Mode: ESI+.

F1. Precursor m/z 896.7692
1) (67.054,58) C5H7+
2) (69.070,28) C5H9+
3) (79.054,26) C6H7+
4) (81.070,92) C6H9+
5) (83.086,32) C6H11+
6) (91.054,23) C7H7+
7) (93.070,38) C7H9+
8) (95.086,91) C7H11+
9) (97.101,23) C7H13+
10) (107.086,26) C8H11+
11) (109.101,49) C8H13+
12) (119.086,24) C9H11+
13) (121.101,35) C9H13+
14) (135.117,32) C10H15+
15) (412.158,39)
16) (465.133,21)
17) (484.215,29)
18) (575.503,42) C37H67O4+
19) (596.254,28)
20) (597.489,30) C39H65O4+
21) (599.504,100) C39H67O4+
22) (600.506,25)
23) (601.518,29) C39H69O4+
24) (609.298,44)
25) (623.499,26)
26) (650.326,24)
27) (825.449,54)
28) (826.447,23)
Assignment: triacylglycerol; TG 54:6; C57H98O6; [M+NH4]+. Retention time: 10.8 min.

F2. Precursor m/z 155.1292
1) (56.050,7) C3H6N+ loss of C4H9N3
2) (58.065,25) C3H8N+ loss of C4H7N3
3) (59.061,7) C2H7N2+ loss of C5H8N2
4) (69.045,36) C3H5N2+ loss of C4H10N2
5) (70.065,15) C4H8N+ loss of C3H7N3
6) (72.044,11)
7) (72.081,18) C4H10N+ loss of C3H5N3
8) (83.060,15) C4H7N2+ loss of C3H8N2
9) (85.076,13) C4H9N2+ loss of C3H6N2
10) (95.060,12) C5H7N2+ loss of C2H8N2
11) (97.076,29) C5H9N2+ loss of C2H6N2
12) (98.048,27)
13) (98.071,7) C4H8N3+ loss of C3H7N
14) (98.096,10) C6H12N+ loss of CH3N3
15) (109.076,18) C6H9N2+ loss of CH6N2
16) (110.071,100) C5H8N3+ loss of C2H7N
17) (111.092,31) C6H11N2+ loss of CH4N2
18) (112.087,35) C5H10N3+ loss of C2H5N
19) (113.071,11)
20) (113.082,7) C4H9N4+ loss of C3H6
21) (113.107,10) C6H13N2+ loss of CH2N2
22) (114.067,6)
23) (114.091,72)
24) (114.103,40) C5H12N3+ loss of C2H3N
25) (137.107,9)
26) (138.103,35) C7H12N3+ loss of NH3
27) (139.074,24)
28) (155.129,71) C7H15N4+ precursor
Assignment: Composition C7H15N4+; not identified further. Retention time: 11.1 min.

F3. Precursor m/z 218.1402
1) (83.060,13) C4H7N2+ loss of C7H9N3
2) (95.060,19) C5H7N2+ loss of C6H9N3
3) (97.076,15) C5H9N2+ loss of C6H7N3
4) (109.076,21) C6H9N2+ loss of C5H7N3
5) (110.071,32) C5H8N3+ loss of C6H8N2
6) (112.087,19) C5H10N3+ loss of C6H6N2
7) (113.060,25)
8) (122.071,16) C6H8N3+ loss of C5H8N2
9) (124.086,13) C6H10N3+ loss of C5H6N2
10) (134.071,23) C7H8N3+ loss of C4H8N2
11) (135.066,22) C6H7N4+ loss of C5H9N
12) (136.087,44) C7H10N3+ loss of C4H6N2
13) (137.082,29) C6H9N4+ loss of C5H7N
14) (148.087,14) C8H10N3+ loss of C3H6N2
15) (149.082,23) C7H9N4+ loss of C4H7N
16) (150.103,15) C8H12N3+ loss of C3H4N2
17) (160.087,17) C9H10N3+ loss of C2H6N2
18) (161.082,18) C8H9N4+ loss of C3H7N
19) (175.098,30) C9H11N4+ loss of C2H5N
20) (176.093,39) C8H10N5+ loss of C3H6
21) (176.118,16) C10H14N3+ loss of CH2N2
22) (177.077,18)
23) (177.114,55)
24) (178.108,29) C8H12N5+ loss of C3H4
25) (180.077,20)
26) (201.115,21)
27) (202.109,14) C10H12N5+ loss of CH4
28) (218.140,100) C11H16N5+ precursor
Assignment: Best ion formula, uncertain: C11H16N5+. Retention time: 11.5 min.

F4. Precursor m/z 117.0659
1) (55.055,6)
2) (56.050,21) C3H6N+ loss of CH3NO2
3) (57.045,5) C2H5N2+ loss of C2H4O2
4) (57.070,15)
5) (58.029,11) C2H4NO+ loss of C2H5NO
6) (58.065,50) C3H8N+ loss of CHNO2
7) (59.061,44) C2H7N2+ loss of C2H2O2
8) (60.045,30) C2H6NO+ loss of C2H3NO
9) (70.065,58)
10) (71.060,22) C3H7N2+ loss of CH2O2
11) (72.045,72) C3H6NO+ loss of CH3NO
12) (72.081,94)
13) (73.028,14) C3H5O2+ loss of CH4N2
14) (73.040,17) C2H5N2O+ loss of C2H4O
15) (73.076,11) C3H9N2+ loss of CO2
16) (74.060,11) C3H8NO+ loss of HNCO
17) (75.055,100) C2H7N2O+ loss of C2H2O
18) (76.039,33) C2H6NO2+ loss of C2H3N
19) (76.076,7)
20) (78.011,15)
21) (85.040,53) C3H5N2O+ loss of CH4O
22) (88.076,13)
23) (99.092,10)
24) (100.039,25) C4H6NO2+ loss of NH3
25) (100.063,10)
26) (100.076,28)
27) (100.112,14)
28) (117.066,21) C4H9N2O2+ precursor
Assignment: Composition C4H9N2O2+; not identified further. Retention time: 11.8 min.

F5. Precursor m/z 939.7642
1) (67.054,4) C5H7+
2) (69.070,3) C5H9+
3) (71.086,2) C5H11+
4) (79.054,1) C6H7+
5) (81.070,6) C6H9+
6) (83.086,3) C6H11+
7) (93.070,1) C7H9+
8) (95.086,6) C7H11+
9) (97.101,1) C7H13+
10) (109.101,4) C8H13+
11) (121.101,3) C9H13+
12) (123.117,1) C9H15+
13) (135.117,2) C10H15+
14) (283.263,1) C18H35O2+
15) (311.295,1) C20H39O2+
16) (335.220,5) C18H32NaO4+
17) (336.223,1)
18) (337.235,16) C18H34NaO4+
19) (339.250,3) C18H36NaO4+
20) (655.493,1) C39H68NaO6+
21) (656.496,2)
22) (657.507,17)
23) (658.512,4)
24) (659.523,2)
25) (851.675,4) C52H92NaO7+ loss of C5H12O
26) (852.675,1)
27) (921.747,1)
28) (939.760,100) C57H104NaO8+ precursor
Assignment: C57H104NaO8+; most likely C57H104O8 as [M+Na]+. No structure assigned. Likely class: Glycerolipids. Retention time: 11.9 min.

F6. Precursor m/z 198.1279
1) (74.096,3)
2) (91.054,100) C7H7+ loss of C7H9N
3) (92.058,4)
4) (100.076,1)
5) (106.065,4) C7H8N+ loss of C7H8
6) (115.039,1)
7) (125.023,3)
8) (125.060,2)
9) (139.039,2)
10) (139.076,1)
11) (142.050,3)
12) (153.091,6)
13) (180.102,2)
14) (181.086,3)
15) (181.101,7) C14H13+ loss of NH3
16) (198.128,16) C14H16N+ precursor
Assignment: Composition C14H16N+; not identified further. Likely class: Benzene and substituted derivatives. Retention time: 12.0 min.

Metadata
Instrument: Q Exactive
Run type: blank
Method: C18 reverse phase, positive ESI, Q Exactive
Title: Chemical and Genetic Fungal Diversity
